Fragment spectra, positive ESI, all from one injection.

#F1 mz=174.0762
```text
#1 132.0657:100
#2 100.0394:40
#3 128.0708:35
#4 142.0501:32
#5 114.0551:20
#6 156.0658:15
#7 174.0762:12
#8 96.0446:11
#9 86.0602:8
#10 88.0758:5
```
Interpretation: The ion is C7H12NO4+. Eluted at 91 s.
Assigned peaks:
  86.0602 C4H8NO+ (loss of C3H4O3)
  88.0758 C4H10NO+ (loss of C3H2O3)
  96.0446 C5H6NO+ (loss of C2H6O3)
  100.0394 C4H6NO2+ (loss of C3H6O2)
  114.0551 C5H8NO2+ (loss of C2H4O2)
  128.0708 C6H10NO2+ (loss of CH2O2)
  132.0657 C5H10NO3+ (loss of C2H2O)
  142.0501 C6H8NO3+ (loss of CH4O)
  156.0658 C7H10NO3+ (loss of H2O)
  174.0762 C7H12NO4+ (precursor)

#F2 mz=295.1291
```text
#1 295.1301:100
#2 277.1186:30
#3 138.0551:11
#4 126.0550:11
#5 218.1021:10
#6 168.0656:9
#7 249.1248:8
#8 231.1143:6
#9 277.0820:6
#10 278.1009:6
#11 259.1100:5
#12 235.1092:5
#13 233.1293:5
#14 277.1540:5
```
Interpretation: The ion is C14H19N2O5+. Eluted at 91 s.
Assigned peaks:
  126.0550 C6H8NO2+
  138.0551 C7H8NO2+
  168.0656 C8H10NO3+
  218.1021 C9H16NO5+ (loss of C5H3N)
  233.1293 C13H17N2O2+ (loss of CH2O3)
  277.1186 C14H17N2O4+ (loss of H2O)
  295.1301 C14H19N2O5+ (precursor)

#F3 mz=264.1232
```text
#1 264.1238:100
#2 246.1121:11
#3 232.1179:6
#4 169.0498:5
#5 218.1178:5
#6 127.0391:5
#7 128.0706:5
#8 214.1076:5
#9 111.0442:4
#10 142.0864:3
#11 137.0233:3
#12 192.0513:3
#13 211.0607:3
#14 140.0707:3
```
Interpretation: The ion is C14H18NO4+. Eluted at 92 s.
Assigned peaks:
  111.0442 C6H7O2+
  127.0391 C6H7O3+
  128.0706 C6H10NO2+
  137.0233 C7H5O3+
  140.0707 C7H10NO2+
  142.0864 C7H12NO2+
  169.0498 C8H9O4+ (loss of C6H9N)
  214.1076 C10H16NO4+ (loss of C4H2)
  218.1178 C13H16NO2+ (loss of CH2O2)
  246.1121 C14H16NO3+ (loss of H2O)
  264.1238 C14H18NO4+ (precursor)

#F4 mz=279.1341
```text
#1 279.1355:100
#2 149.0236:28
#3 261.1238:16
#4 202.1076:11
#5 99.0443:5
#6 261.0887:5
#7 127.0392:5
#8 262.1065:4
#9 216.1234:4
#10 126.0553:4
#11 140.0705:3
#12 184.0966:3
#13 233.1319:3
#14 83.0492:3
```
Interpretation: The ion is C14H19N2O4+. Eluted at 92 s.
Assigned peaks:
  83.0492 C5H7O+
  99.0443 C5H7O2+
  126.0553 C6H8NO2+
  127.0392 C6H7O3+
  140.0705 C7H10NO2+
  149.0236 C8H5O3+
  184.0966 C9H14NO3+ (loss of C5H5NO)
  202.1076 C9H16NO4+ (loss of C5H3N)
  261.1238 C14H17N2O3+ (loss of H2O)
  279.1355 C14H19N2O4+ (precursor)

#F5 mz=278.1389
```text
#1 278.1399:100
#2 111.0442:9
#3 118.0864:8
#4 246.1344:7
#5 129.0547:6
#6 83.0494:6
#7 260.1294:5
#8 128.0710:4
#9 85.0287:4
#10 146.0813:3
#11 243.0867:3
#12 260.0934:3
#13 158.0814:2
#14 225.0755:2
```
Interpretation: The ion is C15H20NO4+. Eluted at 93 s.
Assigned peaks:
  83.0494 C5H7O+
  85.0287 C4H5O2+
  111.0442 C6H7O2+
  118.0864 C5H12NO2+
  128.0710 C6H10NO2+
  129.0547 C6H9O3+
  146.0813 C6H12NO3+
  158.0814 C7H12NO3+
  260.1294 C15H18NO3+ (loss of H2O)
  278.1399 C15H20NO4+ (precursor)

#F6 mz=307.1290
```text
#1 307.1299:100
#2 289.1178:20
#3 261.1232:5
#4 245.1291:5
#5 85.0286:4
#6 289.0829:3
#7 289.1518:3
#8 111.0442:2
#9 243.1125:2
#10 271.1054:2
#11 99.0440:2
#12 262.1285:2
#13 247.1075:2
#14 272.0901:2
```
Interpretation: The ion is C15H19N2O5+. Eluted at 93 s.
Assigned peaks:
  85.0286 C4H5O2+
  99.0440 C5H7O2+
  111.0442 C6H7O2+
  243.1125 C14H15N2O2+ (loss of CH2O2 + H2O)
  245.1291 C14H17N2O2+ (loss of CH2O3)
  247.1075 C13H15N2O3+ (loss of C2H4O2)
  261.1232 C14H17N2O3+ (loss of CH2O2)
  289.1178 C15H17N2O4+ (loss of H2O)
  307.1299 C15H19N2O5+ (precursor)

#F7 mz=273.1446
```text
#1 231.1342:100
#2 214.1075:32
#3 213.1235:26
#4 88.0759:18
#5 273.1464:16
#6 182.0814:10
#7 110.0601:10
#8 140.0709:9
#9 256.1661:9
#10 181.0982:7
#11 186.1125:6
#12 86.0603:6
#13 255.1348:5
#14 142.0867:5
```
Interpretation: The ion is C12H21N2O5+. Eluted at 98 s.
Assigned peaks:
  86.0603 C4H8NO+
  88.0759 C4H10NO+
  110.0601 C6H8NO+
  140.0709 C7H10NO2+
  142.0867 C7H12NO2+
  181.0982 C9H13N2O2+ (loss of C3H8O3)
  182.0814 C9H12NO3+ (loss of C3H9NO2)
  186.1125 C9H16NO3+ (loss of C3H5NO2)
  213.1235 C10H17N2O3+ (loss of C2H4O2)
  214.1075 C10H16NO4+ (loss of C2H5NO)
  231.1342 C10H19N2O4+ (loss of C2H2O)
  255.1348 C12H19N2O4+ (loss of H2O)
  273.1464 C12H21N2O5+ (precursor)

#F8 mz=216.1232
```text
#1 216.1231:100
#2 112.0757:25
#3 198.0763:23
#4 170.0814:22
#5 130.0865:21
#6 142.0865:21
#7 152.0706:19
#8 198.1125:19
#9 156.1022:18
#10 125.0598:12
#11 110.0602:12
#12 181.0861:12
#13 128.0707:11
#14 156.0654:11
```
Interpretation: The ion is C10H18NO4+. Eluted at 98 s.
Assigned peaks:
  110.0602 C6H8NO+
  112.0757 C6H10NO+
  125.0598 C7H9O2+ (loss of C3H9NO2)
  128.0707 C6H10NO2+ (loss of C4H8O2)
  130.0865 C6H12NO2+ (loss of C4H6O2)
  142.0865 C7H12NO2+ (loss of C3H6O2)
  152.0706 C8H10NO2+ (loss of C2H8O2)
  156.0654 C7H10NO3+ (loss of C3H8O)
  156.1022 C8H14NO2+ (loss of C2H4O2)
  170.0814 C8H12NO3+ (loss of C2H6O)
  181.0861 C10H13O3+ (loss of H2O + NH3)
  198.1125 C10H16NO3+ (loss of H2O)
  216.1231 C10H18NO4+ (precursor)

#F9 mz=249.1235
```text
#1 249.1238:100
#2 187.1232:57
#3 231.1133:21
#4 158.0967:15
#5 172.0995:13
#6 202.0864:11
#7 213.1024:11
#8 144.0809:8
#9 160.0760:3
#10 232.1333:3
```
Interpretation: The ion is C13H17N2O3+. Eluted at 99 s.
Assigned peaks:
  144.0809 C10H10N+
  158.0967 C11H12N+ (loss of C2H5NO3)
  160.0760 C10H10NO+ (loss of C3H7NO2)
  172.0995 C11H12N2+•
  187.1232 C12H15N2+ (loss of CH2O3)
  202.0864 C12H12NO2+ (loss of CH5NO)
  213.1024 C13H13N2O+ (loss of 2 H2O)
  231.1133 C13H15N2O2+ (loss of H2O)
  249.1238 C13H17N2O3+ (precursor)

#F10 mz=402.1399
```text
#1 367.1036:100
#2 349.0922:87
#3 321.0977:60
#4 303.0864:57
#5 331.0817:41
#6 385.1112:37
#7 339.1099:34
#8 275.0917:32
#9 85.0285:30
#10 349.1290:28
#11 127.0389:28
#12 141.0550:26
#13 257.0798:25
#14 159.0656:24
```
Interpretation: Likely formula C17H20O10 ([M+NH4]+, ion C17H24NO10+). Eluted at 104 s.
Assigned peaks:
  85.0285 C4H5O2+
  127.0389 C6H7O3+
  141.0550 C7H9O3+
  159.0656 C7H11O4+
  275.0917 C15H15O5+
  303.0864 C16H15O6+ (loss of CH9NO4)
  321.0977 C16H17O7+ (loss of CH7NO3)
  331.0817 C17H15O7+ (loss of H9NO3)
  349.0922 C17H17O8+ (loss of 2 H2O + NH3)
  367.1036 C17H19O9+ (loss of H2O + NH3)

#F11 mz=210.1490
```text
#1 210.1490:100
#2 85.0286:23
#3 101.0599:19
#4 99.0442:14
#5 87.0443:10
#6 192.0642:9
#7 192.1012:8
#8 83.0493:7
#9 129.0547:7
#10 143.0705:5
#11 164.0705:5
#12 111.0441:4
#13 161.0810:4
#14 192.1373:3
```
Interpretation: The ion is C12H20NO2+. Eluted at 107 s.
Assigned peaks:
  83.0493 C5H7O+
  85.0286 C4H5O2+
  87.0443 C4H7O2+
  99.0442 C5H7O2+
  101.0599 C5H9O2+
  111.0441 C6H7O2+ (loss of C6H13N)
  210.1490 C12H20NO2+ (precursor)

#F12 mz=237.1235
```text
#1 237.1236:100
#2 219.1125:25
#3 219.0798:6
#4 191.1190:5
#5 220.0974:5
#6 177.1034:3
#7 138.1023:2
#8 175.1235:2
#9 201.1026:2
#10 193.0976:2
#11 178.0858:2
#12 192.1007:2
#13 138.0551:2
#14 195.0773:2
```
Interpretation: The ion is C12H17N2O3+. Eluted at 108 s.
Assigned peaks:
  138.0551 C7H8NO2+ (loss of C5H9NO)
  175.1235 C11H15N2+ (loss of CH2O3)
  177.1034 C10H13N2O+ (loss of C2H4O2)
  178.0858 C10H12NO2+ (loss of C2H5NO)
  191.1190 C11H15N2O+ (loss of CH2O2)
  193.0976 C10H13N2O2+ (loss of C2H4O)
  195.0773 C9H11N2O3+ (loss of C3H6)
  201.1026 C12H13N2O+ (loss of 2 H2O)
  219.1125 C12H15N2O2+ (loss of H2O)
  220.0974 C12H14NO3+ (loss of NH3)
  237.1236 C12H17N2O3+ (precursor)

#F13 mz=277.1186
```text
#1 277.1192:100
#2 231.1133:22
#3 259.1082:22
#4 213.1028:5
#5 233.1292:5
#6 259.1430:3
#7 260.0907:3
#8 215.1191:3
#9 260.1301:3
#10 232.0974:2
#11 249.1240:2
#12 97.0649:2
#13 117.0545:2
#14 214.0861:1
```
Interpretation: The ion is C14H17N2O4+. Eluted at 111 s.
Assigned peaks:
  97.0649 C6H9O+
  117.0545 C5H9O3+
  213.1028 C13H13N2O+ (loss of CH2O2 + H2O)
  214.0861 C13H12NO2+ (loss of CH5NO2)
  215.1191 C13H15N2O+ (loss of CH2O3)
  231.1133 C13H15N2O2+ (loss of CH2O2)
  232.0974 C13H14NO3+ (loss of CH3NO)
  233.1292 C13H17N2O2+ (loss of CO2)
  249.1240 C13H17N2O3+ (loss of CO)
  259.1082 C14H15N2O3+ (loss of H2O)
  277.1192 C14H17N2O4+ (precursor)

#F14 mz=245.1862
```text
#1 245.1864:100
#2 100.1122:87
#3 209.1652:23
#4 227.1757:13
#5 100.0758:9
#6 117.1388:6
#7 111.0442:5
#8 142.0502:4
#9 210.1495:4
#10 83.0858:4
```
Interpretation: Likely formula C12H24N2O3 ([M+H]+, ion C12H25N2O3+). Eluted at 112 s.
Assigned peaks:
  83.0858 C6H11+
  100.0758 C5H10NO+
  100.1122 C6H14N+
  111.0442 C6H7O2+
  117.1388 C6H17N2+
  209.1652 C12H21N2O+ (loss of 2 H2O)
  210.1495 C12H20NO2+ (loss of H2O + NH3)
  227.1757 C12H23N2O2+ (loss of H2O)
  245.1864 C12H25N2O3+ (precursor)
Structure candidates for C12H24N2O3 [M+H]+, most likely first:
  6-(6-aminohexylamino)-6-oxohexanoic acid, NCCCCCCNC(=O)CCCCC(=O)O (in silico): 0.22
  none of these: 0.78

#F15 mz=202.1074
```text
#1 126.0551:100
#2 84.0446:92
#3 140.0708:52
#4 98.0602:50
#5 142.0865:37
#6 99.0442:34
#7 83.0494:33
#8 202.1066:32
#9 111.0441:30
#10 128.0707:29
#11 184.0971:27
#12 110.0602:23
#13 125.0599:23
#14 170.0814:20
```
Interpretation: The ion is C9H16NO4+. May be an in-source fragment. Eluted at 113 s.
Assigned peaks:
  83.0494 C5H7O+
  84.0446 C4H6NO+
  98.0602 C5H8NO+
  99.0442 C5H7O2+
  110.0602 C6H8NO+ (loss of C3H8O3)
  111.0441 C6H7O2+ (loss of C3H9NO2)
  125.0599 C7H9O2+ (loss of C2H7NO2)
  126.0551 C6H8NO2+ (loss of C3H8O2)
  128.0707 C6H10NO2+ (loss of C3H6O2)
  140.0708 C7H10NO2+ (loss of C2H6O2)
  142.0865 C7H12NO2+ (loss of C2H4O2)
  170.0814 C8H12NO3+ (loss of CH4O)
  184.0971 C9H14NO3+ (loss of H2O)
  202.1066 C9H16NO4+ (precursor)

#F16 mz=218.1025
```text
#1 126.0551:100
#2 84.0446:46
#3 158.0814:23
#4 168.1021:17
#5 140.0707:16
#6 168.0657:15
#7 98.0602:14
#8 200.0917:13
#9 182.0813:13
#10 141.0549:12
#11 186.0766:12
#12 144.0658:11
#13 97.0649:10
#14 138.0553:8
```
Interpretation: The ion is C9H16NO5+. Eluted at 113 s.
Assigned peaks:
  84.0446 C4H6NO+
  97.0649 C6H9O+
  98.0602 C5H8NO+
  126.0551 C6H8NO2+ (loss of C3H8O3)
  138.0553 C7H8NO2+ (loss of C2H8O3)
  140.0707 C7H10NO2+ (loss of C2H6O3)
  141.0549 C7H9O3+ (loss of C2H7NO2)
  144.0658 C6H10NO3+ (loss of C3H6O2)
  158.0814 C7H12NO3+ (loss of C2H4O2)
  168.0657 C8H10NO3+ (loss of CH6O2)
  182.0813 C9H12NO3+ (loss of 2 H2O)
  186.0766 C8H12NO4+ (loss of CH4O)
  200.0917 C9H14NO4+ (loss of H2O)

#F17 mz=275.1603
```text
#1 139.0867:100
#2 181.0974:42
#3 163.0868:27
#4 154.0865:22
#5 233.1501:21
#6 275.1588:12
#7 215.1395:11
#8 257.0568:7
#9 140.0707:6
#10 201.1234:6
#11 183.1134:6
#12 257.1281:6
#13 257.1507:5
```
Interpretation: The ion is C12H23N2O5+. Eluted at 115 s.
Assigned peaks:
  139.0867 C7H11N2O+
  140.0707 C7H10NO2+
  154.0865 C8H12NO2+
  163.0868 C9H11N2O+
  181.0974 C9H13N2O2+ (loss of C3H10O3)
  183.1134 C9H15N2O2+ (loss of C3H8O3)
  201.1234 C9H17N2O3+ (loss of C3H6O2)
  215.1395 C10H19N2O3+ (loss of C2H4O2)
  233.1501 C10H21N2O4+ (loss of C2H2O)
  257.1507 C12H21N2O4+ (loss of H2O)
  275.1588 C12H23N2O5+ (precursor)

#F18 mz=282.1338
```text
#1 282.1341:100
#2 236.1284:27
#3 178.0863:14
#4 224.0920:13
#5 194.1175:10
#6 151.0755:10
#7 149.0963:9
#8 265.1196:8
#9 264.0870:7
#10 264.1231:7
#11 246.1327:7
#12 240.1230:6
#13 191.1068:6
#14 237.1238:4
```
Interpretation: Likely formula C14H19NO5 ([M+H]+, ion C14H20NO5+). Eluted at 120 s.
Assigned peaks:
  149.0963 C10H13O+
  151.0755 C9H11O2+
  178.0863 C10H12NO2+
  191.1068 C12H15O2+ (loss of C2H5NO3)
  194.1175 C11H16NO2+ (loss of C3H4O3)
  224.0920 C11H14NO4+ (loss of C3H6O)
  236.1284 C13H18NO3+ (loss of CH2O2)
  240.1230 C12H18NO4+ (loss of C2H2O)
  264.1231 C14H18NO4+ (loss of H2O)
  282.1341 C14H20NO5+ (precursor)
Structure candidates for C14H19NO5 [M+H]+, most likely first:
  CC(=O)C=CC=C(C)C1CNC(C(=O)O)C1CC(=O)O (in silico): 0.22
  none of these: 0.78

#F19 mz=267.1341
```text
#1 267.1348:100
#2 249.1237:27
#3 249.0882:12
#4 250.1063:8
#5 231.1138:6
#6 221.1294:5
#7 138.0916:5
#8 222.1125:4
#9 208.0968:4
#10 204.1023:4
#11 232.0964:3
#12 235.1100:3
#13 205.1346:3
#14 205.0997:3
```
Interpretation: The ion is C13H19N2O4+. Eluted at 120 s.
Assigned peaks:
  138.0916 C8H12NO+
  204.1023 C12H14NO2+ (loss of CH5NO2)
  205.1346 C12H17N2O+ (loss of CH2O3)
  208.0968 C11H14NO3+ (loss of C2H5NO)
  221.1294 C12H17N2O2+ (loss of CH2O2)
  222.1125 C12H16NO3+ (loss of CH3NO)
  231.1138 C13H15N2O2+ (loss of 2 H2O)
  232.0964 C13H14NO3+ (loss of H2O + NH3)
  249.1237 C13H17N2O3+ (loss of H2O)
  267.1348 C13H19N2O4+ (precursor)

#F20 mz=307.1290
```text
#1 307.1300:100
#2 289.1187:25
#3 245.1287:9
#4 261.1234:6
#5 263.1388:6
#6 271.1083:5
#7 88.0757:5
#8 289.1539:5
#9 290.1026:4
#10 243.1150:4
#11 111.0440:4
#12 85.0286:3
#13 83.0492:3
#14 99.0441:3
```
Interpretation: The ion is C15H19N2O5+. Eluted at 121 s.
Assigned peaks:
  83.0492 C5H7O+
  85.0286 C4H5O2+
  88.0757 C4H10NO+
  99.0441 C5H7O2+
  111.0440 C6H7O2+
  245.1287 C14H17N2O2+ (loss of CH2O3)
  261.1234 C14H17N2O3+ (loss of CH2O2)
  263.1388 C14H19N2O3+ (loss of CO2)
  271.1083 C15H15N2O3+ (loss of 2 H2O)
  289.1187 C15H17N2O4+ (loss of H2O)
  290.1026 C15H16NO5+ (loss of NH3)
  307.1300 C15H19N2O5+ (precursor)

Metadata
Source given for the study: Ocean Environmental Samples
Mass spectrometer: Q Exactive
Method: Q Exactive
Data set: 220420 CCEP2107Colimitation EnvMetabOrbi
